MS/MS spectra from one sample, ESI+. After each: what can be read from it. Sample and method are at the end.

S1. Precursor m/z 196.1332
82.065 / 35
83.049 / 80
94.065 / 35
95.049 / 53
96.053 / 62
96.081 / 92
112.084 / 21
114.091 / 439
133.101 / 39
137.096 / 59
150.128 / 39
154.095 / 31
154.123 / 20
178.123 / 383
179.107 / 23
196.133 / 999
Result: Composition C11H18NO2+; not identified further. Elutes at 317 s.
Peaks: 82.065 C5H8N+; 83.049 C5H7O+; 94.065 C6H8N+; 95.049 C6H7O+; 96.081 C6H10N+; 114.091 C6H12NO+ (C5H6O lost); 133.101 C10H13+ (CH5NO2 lost); 137.096 C9H13O+ (C2H5NO lost); 150.128 C10H16N+ (CH2O2 lost); 154.123 C9H16NO+ (C2H2O lost); 178.123 C11H16NO+ (H2O lost); 179.107 C11H15O2+ (NH3 lost); 196.133 C11H18NO2+ precursor

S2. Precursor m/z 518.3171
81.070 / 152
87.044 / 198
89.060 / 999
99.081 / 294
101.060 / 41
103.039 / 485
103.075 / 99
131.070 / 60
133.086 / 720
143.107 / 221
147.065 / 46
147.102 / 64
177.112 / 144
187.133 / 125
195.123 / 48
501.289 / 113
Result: C22H48NO12+; most likely C22H44O12 as [M+NH4]+. No structure assigned. Elutes at 318 s.
Peaks: 81.070 C6H9+; 87.044 C4H7O2+; 89.060 C4H9O2+; 99.081 C6H11O+; 101.060 C5H9O2+; 103.039 C4H7O3+; 103.075 C5H11O2+; 131.070 C6H11O3+; 133.086 C6H13O3+; 143.107 C8H15O2+; 147.065 C6H11O4+; 147.102 C7H15O3+; 177.112 C8H17O4+; 187.133 C10H19O3+; 195.123 C8H19O5+

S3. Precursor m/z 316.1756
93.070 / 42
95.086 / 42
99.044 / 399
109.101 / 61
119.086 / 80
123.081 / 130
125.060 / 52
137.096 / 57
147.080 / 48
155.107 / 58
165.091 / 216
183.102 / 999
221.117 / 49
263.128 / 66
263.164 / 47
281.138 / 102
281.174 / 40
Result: C15H26NO6+; most likely C15H22O6 as [M+NH4]+. No structure assigned. Elutes at 319 s.
Peaks: 93.070 C7H9+; 95.086 C7H11+; 99.044 C5H7O2+; 109.101 C8H13+; 119.086 C9H11+; 125.060 C7H9O2+; 137.096 C9H13O+; 147.080 C10H11O+; 155.107 C9H15O2+; 165.091 C10H13O2+; 183.102 C10H15O3+; 221.117 C13H17O3+ (C2H9NO3 lost); 263.128 C15H19O4+ (2 H2O + NH3 lost); 281.138 C15H21O5+ (H2O + NH3 lost)

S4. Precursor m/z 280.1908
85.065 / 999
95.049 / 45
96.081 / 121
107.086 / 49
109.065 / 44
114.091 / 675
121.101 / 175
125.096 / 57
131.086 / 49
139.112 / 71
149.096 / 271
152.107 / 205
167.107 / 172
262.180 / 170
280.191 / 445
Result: Composition C16H26NO3+; not identified further. Elutes at 319 s.
Peaks: 85.065 C5H9O+; 95.049 C6H7O+; 96.081 C6H10N+; 107.086 C8H11+; 109.065 C7H9O+; 114.091 C6H12NO+; 125.096 C8H13O+; 131.086 C10H11+; 139.112 C9H15O+; 149.096 C10H13O+; 152.107 C9H14NO+; 167.107 C10H15O2+; 262.180 C16H24NO2+ (H2O lost); 280.191 C16H26NO3+ precursor

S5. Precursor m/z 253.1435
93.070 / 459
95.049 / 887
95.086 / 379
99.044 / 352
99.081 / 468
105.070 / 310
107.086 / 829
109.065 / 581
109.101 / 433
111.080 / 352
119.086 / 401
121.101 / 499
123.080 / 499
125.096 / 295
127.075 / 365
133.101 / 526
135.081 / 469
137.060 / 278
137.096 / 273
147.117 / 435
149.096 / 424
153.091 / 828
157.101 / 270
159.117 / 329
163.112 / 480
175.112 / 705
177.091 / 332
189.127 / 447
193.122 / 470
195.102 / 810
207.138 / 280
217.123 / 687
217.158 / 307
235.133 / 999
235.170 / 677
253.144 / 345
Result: Composition C14H21O4+; not identified further. Elutes at 319 s.
Peaks: 93.070 C7H9+; 95.049 C6H7O+; 95.086 C7H11+; 99.044 C5H7O2+; 99.081 C6H11O+; 105.070 C8H9+; 107.086 C8H11+; 109.065 C7H9O+; 109.101 C8H13+; 111.080 C7H11O+; 119.086 C9H11+; 125.096 C8H13O+; 127.075 C7H11O2+; 133.101 C10H13+; 135.081 C9H11O+; 137.060 C8H9O2+; 137.096 C9H13O+; 147.117 C11H15+; 149.096 C10H13O+; 153.091 C9H13O2+; 157.101 C12H13+ (C2H8O4 lost); 159.117 C12H15+ (C2H6O4 lost); 163.112 C11H15O+ (C3H6O3 lost); 175.112 C12H15O+ (C2H6O3 lost); 177.091 C11H13O2+ (C3H8O2 lost); 189.127 C13H17O+ (CH2O2 + H2O lost); 193.122 C12H17O2+ (C2H4O2 lost); 195.102 C11H15O3+ (C3H6O lost); 207.138 C13H19O2+ (CH2O2 lost); 217.123 C14H17O2+ (2 H2O lost); 235.133 C14H19O3+ (H2O lost); 253.144 C14H21O4+ precursor

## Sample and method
Source given for the study: environmental samples
Instrument: Q Exactive
Study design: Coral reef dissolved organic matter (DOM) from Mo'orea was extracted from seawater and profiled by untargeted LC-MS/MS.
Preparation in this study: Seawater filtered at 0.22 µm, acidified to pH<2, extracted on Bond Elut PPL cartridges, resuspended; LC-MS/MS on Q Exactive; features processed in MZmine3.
Sample metadata: material: seawater DOM (PPL extract); setting: coral reef, Mo'orea; method: Q Exactive LC-MS/MS, PPL extract
Project: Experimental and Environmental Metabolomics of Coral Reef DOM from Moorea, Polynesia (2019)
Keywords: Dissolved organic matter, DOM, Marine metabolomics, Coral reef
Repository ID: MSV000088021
